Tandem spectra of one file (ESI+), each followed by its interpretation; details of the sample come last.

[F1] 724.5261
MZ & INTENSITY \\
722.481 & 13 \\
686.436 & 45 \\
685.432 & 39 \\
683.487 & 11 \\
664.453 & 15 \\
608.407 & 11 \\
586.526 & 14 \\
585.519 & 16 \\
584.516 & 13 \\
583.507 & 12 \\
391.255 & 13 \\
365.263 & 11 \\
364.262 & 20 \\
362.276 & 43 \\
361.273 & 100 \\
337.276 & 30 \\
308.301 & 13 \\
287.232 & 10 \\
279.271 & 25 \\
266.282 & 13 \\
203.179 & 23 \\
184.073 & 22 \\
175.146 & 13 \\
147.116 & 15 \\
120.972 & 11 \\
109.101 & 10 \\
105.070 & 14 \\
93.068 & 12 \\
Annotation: Ion formula C41H75NO7P+; adduct and structure open. Class: Glycerophospholipids. Retention 11.0 min.
Peaks: 105.070: C8H9+; 109.101: C8H13+; 147.116: C11H15+; 203.179: C15H23+; 266.282: C18H36N+; 337.276: C24H35N+•; 361.273: C23H37O3+; 583.507: C39H67O3+; 584.516: C35H71NO3P+; 608.407: C34H59NO6P+; 683.487: C38H70NO7P+•

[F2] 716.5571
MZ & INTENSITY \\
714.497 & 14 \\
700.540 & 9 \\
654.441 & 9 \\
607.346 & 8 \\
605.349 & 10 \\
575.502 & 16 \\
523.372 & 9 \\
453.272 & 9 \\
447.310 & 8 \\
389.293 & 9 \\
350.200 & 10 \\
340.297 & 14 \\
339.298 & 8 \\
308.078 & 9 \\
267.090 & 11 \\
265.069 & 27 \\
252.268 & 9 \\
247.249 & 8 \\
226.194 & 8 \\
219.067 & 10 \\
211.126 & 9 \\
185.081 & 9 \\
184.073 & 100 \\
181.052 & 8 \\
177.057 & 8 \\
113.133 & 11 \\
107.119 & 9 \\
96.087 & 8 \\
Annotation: ether phosphatidylcholine; PC O-32:2; C40H78NO7P; [M+H]+. Retention 11.0 min.
Peaks: 113.133: C8H17+; 185.081: C9H13O4+; 252.268: C17H34N+; 523.372: C27H56O7P+; 575.502: C37H67O4+

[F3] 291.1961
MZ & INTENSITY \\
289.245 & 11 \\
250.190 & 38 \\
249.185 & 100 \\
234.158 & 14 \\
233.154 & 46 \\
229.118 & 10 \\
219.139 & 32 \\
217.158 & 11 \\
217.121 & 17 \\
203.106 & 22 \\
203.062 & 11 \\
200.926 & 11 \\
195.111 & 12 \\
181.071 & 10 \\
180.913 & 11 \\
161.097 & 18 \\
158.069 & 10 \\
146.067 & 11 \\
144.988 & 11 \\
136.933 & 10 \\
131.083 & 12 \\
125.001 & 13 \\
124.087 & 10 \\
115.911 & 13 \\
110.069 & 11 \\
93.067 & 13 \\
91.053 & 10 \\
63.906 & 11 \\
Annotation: Ion formula C18H27O3+; adduct and structure open. Retention 6.7 min.
Structure candidates for C18H26O3 [M+H]+, most likely first: 19% Inocoterone acetate, CCC1=C2CCC3(C)C(OC(C)=O)CCC3C2CCC1=O; 3% oxabolone, CC12CCC3C4CCC(=O)C(O)=C4CCC3C1CCC2O; 78% none of these
Peaks: 91.053: C7H7+; 161.097: C11H13O+; 203.106: C13H15O2+ (loss of C5H12O); 217.121: C14H17O2+ (loss of C4H10O); 217.158: C15H21O+ (loss of C3H6O2); 219.139: C14H19O2+ (loss of C4H8O); 233.154: C15H21O2+ (loss of C3H6O); 249.185: C16H25O2+ (loss of C2H2O)

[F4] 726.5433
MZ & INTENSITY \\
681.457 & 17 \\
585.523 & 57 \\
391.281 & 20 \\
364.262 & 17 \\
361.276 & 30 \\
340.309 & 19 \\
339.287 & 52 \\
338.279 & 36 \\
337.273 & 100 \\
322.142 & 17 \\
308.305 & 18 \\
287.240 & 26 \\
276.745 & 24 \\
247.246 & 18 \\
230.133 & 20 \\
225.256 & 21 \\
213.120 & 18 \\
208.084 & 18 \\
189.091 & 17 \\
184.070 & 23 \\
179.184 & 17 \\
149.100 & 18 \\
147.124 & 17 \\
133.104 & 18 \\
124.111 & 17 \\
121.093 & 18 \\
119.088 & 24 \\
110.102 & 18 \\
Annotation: Ion formula C41H77NO7P+; adduct and structure open. Class: Glycerophospholipids. Retention 12.3 min.
Peaks: 124.111: C8H14N+; 189.091: C12H13O2+; 225.256: C16H33+; 337.273: C21H37O3+; 339.287: C21H39O3+; 361.276: C26H35N+•; 391.281: C24H39O4+; 585.523: C39H69O3+

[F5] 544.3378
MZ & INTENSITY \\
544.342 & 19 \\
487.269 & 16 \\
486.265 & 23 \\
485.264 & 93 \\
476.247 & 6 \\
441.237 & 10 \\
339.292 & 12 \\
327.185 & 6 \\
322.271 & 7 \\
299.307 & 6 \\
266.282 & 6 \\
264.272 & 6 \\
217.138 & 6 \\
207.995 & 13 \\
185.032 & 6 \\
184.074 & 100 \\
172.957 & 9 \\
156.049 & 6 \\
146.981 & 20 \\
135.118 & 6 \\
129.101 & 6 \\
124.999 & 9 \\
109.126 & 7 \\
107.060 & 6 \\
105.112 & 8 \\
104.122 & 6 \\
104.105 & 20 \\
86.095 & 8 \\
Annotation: Ion formula C26H52NNaO7P+; adduct and structure open. Class: Glycerophospholipids. Retention 7.0 min.
Peaks: 146.981: C2H5NaO4P+; 322.271: C18H37NNaO2+; 339.292: C24H37N+•; 441.237: C21H39NaO6P+; 485.264: C23H43NaO7P+ (loss of C3H9N); 544.342: C26H52NNaO7P+ precursor

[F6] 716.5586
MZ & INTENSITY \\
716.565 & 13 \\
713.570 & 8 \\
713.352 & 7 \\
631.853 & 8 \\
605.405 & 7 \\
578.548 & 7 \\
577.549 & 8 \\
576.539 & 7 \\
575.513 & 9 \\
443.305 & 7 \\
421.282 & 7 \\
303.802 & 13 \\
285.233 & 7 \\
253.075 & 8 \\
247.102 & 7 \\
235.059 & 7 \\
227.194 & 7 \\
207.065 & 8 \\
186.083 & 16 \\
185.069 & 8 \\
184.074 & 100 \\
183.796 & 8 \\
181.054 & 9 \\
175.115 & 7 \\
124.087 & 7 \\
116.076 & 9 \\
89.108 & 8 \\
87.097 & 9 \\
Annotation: Level 3: PC O-32:2 | C40H78NO7P | [M+H]+. Retention 11.5 min.
Peaks: 207.065: C11H11O4+; 575.513: C34H72O4P+; 578.548: C37H72NO3+; 716.565: C40H79NO7P+ precursor

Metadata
Study organism: Pseudomonas aeruginosa group
Mass spectrometer: maXis
Material: sputum (uncultured)
Health: cystic fibrosis
Study: WinCF pH Experiments
Accession: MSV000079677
